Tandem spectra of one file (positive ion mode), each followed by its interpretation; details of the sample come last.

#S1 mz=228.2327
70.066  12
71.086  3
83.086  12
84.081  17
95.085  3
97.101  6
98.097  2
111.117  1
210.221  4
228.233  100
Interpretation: Likely formula C14H29NO ([M+H]+, ion C14H30NO+). RT = 14.1 min.
Annotated peaks: 70.066 = C4H8N+ | 71.086 = C5H11+ | 83.086 = C6H11+ | 84.081 = C5H10N+ | 95.085 = C7H11+ | 97.101 = C7H13+ | 98.097 = C6H12N+ | 111.117 = C8H15+ | 210.221 = C14H28N+ loss of H2O | 228.233 = precursor
Possible structures for C14H29NO [M+H]+ (probability): N-tetradecylidenehydroxylamine, CCCCCCCCCCCCCC=NO: 15% | other: 85%

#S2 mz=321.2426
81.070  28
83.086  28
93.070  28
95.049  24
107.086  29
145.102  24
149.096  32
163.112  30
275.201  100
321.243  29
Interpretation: The ion is C20H33O3+. RT = 14.1 min.
Annotated peaks: 81.070 = C6H9+ | 83.086 = C6H11+ | 93.070 = C7H9+ | 95.049 = C6H7O+ | 107.086 = C8H11+ | 145.102 = C11H13+ | 149.096 = C10H13O+ | 163.112 = C11H15O+ | 275.201 = C18H27O2+ loss of C2H6O | 321.243 = precursor

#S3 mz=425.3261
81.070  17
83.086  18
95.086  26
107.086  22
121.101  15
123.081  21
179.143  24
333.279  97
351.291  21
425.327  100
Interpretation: Likely formula C25H44O5 ([M+H]+, ion C25H45O5+). Class: Fatty Acyls. RT = 14.1 min.
Annotated peaks: 81.070 = C6H9+ | 83.086 = C6H11+ | 95.086 = C7H11+ | 107.086 = C8H11+ | 121.101 = C9H13+ | 123.081 = C8H11O+ | 179.143 = C12H19O+ | 333.279 = C22H37O2+ loss of C3H8O3 | 351.291 = C22H39O3+ loss of C3H6O2 | 425.327 = precursor
Possible structures for C25H44O5 [M+H]+ (probability): CCCCCc1oc(CCCCCCCCCCC(=O)OCC(O)CO)c(C)c1C (in silico): 8% | CCCCCc1oc(CCCCCCCCCCC(=O)OC(CO)CO)c(C)c1C (in silico): 3% | other: 89%

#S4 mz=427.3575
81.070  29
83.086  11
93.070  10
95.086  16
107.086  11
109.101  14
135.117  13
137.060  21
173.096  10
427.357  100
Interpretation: The ion is C29H47O2+. Class: Steroids and steroid derivatives. RT = 14.2 min.
Annotated peaks: 81.070 = C6H9+ | 83.086 = C6H11+ | 93.070 = C7H9+ | 95.086 = C7H11+ | 107.086 = C8H11+ | 109.101 = C8H13+ | 135.117 = C10H15+ | 137.060 = C8H9O2+ | 173.096 = C12H13O+ | 427.357 = precursor

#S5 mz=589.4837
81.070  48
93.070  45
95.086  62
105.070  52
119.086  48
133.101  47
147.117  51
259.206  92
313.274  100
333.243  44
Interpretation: Likely formula C37H64O5 ([M+H]+, ion C37H65O5+). Class: Glycerolipids. RT = 14.2 min.
Annotated peaks: 81.070 = C6H9+ | 93.070 = C7H9+ | 95.086 = C7H11+ | 105.070 = C8H9+ | 119.086 = C9H11+ | 133.101 = C10H13+ | 147.117 = C11H15+ | 259.206 = C18H27O+ | 313.274 = C19H37O3+ | 333.243 = C21H33O3+

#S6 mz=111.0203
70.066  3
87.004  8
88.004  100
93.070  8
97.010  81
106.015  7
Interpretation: No confident match or formula. RT = 14.2 min

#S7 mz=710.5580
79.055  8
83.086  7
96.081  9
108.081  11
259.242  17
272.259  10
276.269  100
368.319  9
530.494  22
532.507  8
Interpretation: The ion is C41H76NO8+. Class: Sphingolipids. RT = 14.3 min.
Annotated peaks: 79.055 = C6H7+ | 83.086 = C6H11+ | 96.081 = C6H10N+ | 108.081 = C7H10N+ | 259.242 = C19H31+ | 272.259 = C16H34NO2+ | 276.269 = C19H34N+ | 530.494 = C35H64NO2+

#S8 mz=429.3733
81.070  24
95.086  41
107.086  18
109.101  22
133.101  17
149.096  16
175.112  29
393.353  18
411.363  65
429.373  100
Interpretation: Level 3: related to the [M+H-H2O]+ ion of cholestan-6-oxo-3,5-diol (LMST01010126), CC(C)CCCC(C)C1CCC2C3CC(=O)C4(O)CC(O)CCC4(C)C3CCC12C, with +C2H4 (+28.0313 Da). (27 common, 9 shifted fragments) That gives C29H49O2+. Treat the relationship as a lead only. RT = 14.3 min.
Annotated peaks: 81.070 = C6H9+ | 95.086 = C7H11+ | 107.086 = C8H11+ | 109.101 = C8H13+ | 133.101 = C10H13+ | 149.096 = C10H13O+ | 175.112 = C12H15O+ | 393.353 = C29H45+ loss of 2 H2O | 411.363 = C29H47O+ loss of H2O | 429.373 = precursor

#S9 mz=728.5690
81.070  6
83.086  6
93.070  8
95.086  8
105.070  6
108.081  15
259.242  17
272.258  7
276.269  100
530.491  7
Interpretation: Lipid HexCer 35:2;O3 (C41H77NO9, [M+H]+); chains and positions are not fixed. RT = 14.3 min.
Annotated peaks: 81.070 = C6H9+ | 83.086 = C6H11+ | 93.070 = C7H9+ | 95.086 = C7H11+ | 105.070 = C8H9+ | 108.081 = C7H10N+ | 259.242 = C19H31+ | 272.258 = C16H34NO2+ | 276.269 = C19H34N+

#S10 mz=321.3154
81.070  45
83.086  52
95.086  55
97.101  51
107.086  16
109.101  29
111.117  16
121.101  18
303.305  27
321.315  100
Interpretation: The ion is C22H41O+. Class: Fatty Acyls. RT = 14.3 min.
Annotated peaks: 81.070 = C6H9+ | 83.086 = C6H11+ | 95.086 = C7H11+ | 97.101 = C7H13+ | 107.086 = C8H11+ | 109.101 = C8H13+ | 111.117 = C8H15+ | 121.101 = C9H13+ | 303.305 = C22H39+ loss of H2O | 321.315 = precursor

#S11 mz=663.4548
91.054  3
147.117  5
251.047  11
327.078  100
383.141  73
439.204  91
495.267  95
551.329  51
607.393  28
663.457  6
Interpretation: No confident match or formula. RT = 14.4 min

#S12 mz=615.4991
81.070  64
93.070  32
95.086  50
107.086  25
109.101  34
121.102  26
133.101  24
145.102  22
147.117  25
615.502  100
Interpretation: Likely formula C39H66O5 ([M+H]+, ion C39H67O5+). RT = 14.5 min.
Annotated peaks: 81.070 = C6H9+ | 93.070 = C7H9+ | 95.086 = C7H11+ | 107.086 = C8H11+ | 109.101 = C8H13+ | 121.102 = C9H13+ | 133.101 = C10H13+ | 145.102 = C11H13+ | 147.117 = C11H15+ | 615.502 = precursor

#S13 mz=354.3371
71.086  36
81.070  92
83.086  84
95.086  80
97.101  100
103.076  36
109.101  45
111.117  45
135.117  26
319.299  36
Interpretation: The ion is C22H44NO2+. RT = 14.5 min.
Annotated peaks: 71.086 = C5H11+ | 81.070 = C6H9+ | 83.086 = C6H11+ | 95.086 = C7H11+ | 97.101 = C7H13+ | 103.076 = C5H11O2+ | 109.101 = C8H13+ | 111.117 = C8H15+ | 135.117 = C10H15+ | 319.299 = C22H39O+ loss of H2O + NH3

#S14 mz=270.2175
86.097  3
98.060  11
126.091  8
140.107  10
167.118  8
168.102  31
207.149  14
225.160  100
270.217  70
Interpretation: Likely formula C14H27N3O2 ([M+H]+, ion C14H28N3O2+). RT = 14.9 min.
Annotated peaks: 98.060 = C5H8NO+ | 126.091 = C7H12NO+ | 140.107 = C8H14NO+ | 167.118 = C9H15N2O+ | 168.102 = C9H14NO2+ | 207.149 = C12H19N2O+ loss of C2H9NO | 225.160 = C12H21N2O2+ loss of C2H7N | 270.217 = precursor

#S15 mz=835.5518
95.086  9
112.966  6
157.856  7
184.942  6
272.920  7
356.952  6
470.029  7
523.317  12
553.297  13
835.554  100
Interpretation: No annotation. RT = 15.3 min

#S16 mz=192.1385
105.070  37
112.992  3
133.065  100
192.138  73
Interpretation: The ion is C12H18NO+. RT = 15.3 min.
Annotated peaks: 105.070 = C8H9+ loss of C4H9NO | 133.065 = C9H9O+ loss of C3H9N | 192.138 = precursor

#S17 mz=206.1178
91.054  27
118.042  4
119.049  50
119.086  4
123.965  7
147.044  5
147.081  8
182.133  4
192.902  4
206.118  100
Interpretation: The ion is C12H16NO2+. RT = 15.4 min.
Annotated peaks: 91.054 = C7H7+ | 119.049 = C8H7O+ loss of C4H9NO | 119.086 = C9H11+ loss of C3H5NO2 | 147.044 = C9H7O2+ loss of C3H9N | 147.081 = C10H11O+ loss of C2H5NO | 206.118 = precursor

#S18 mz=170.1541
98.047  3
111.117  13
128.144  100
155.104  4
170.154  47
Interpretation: Likely formula C10H19NO ([M+H]+, ion C10H20NO+). RT = 15.4 min.
Annotated peaks: 111.117 = C8H15+ loss of C2H5NO | 128.144 = C8H18N+ loss of C2H2O | 170.154 = precursor

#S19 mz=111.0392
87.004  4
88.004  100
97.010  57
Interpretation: Unassigned. RT = 15.5 min

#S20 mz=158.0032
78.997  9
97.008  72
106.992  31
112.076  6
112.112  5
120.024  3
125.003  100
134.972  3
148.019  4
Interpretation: No annotation. RT = 15.6 min

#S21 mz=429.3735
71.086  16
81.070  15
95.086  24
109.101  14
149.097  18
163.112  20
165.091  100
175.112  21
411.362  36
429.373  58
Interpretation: The ion is C29H49O2+. RT = 15.6 min.
Annotated peaks: 71.086 = C5H11+ | 81.070 = C6H9+ | 95.086 = C7H11+ | 109.101 = C8H13+ | 149.097 = C10H13O+ | 163.112 = C11H15O+ | 165.091 = C10H13O2+ | 175.112 = C12H15O+ | 411.362 = C29H47O+ loss of H2O | 429.373 = precursor

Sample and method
Study organism: Solanum lycopersicum
Mass spectrometer: Q Exactive
Extract: methanol-water (1:1)
Method: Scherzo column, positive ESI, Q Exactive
Study: Tomato Endophyte Positive Mode
MassIVE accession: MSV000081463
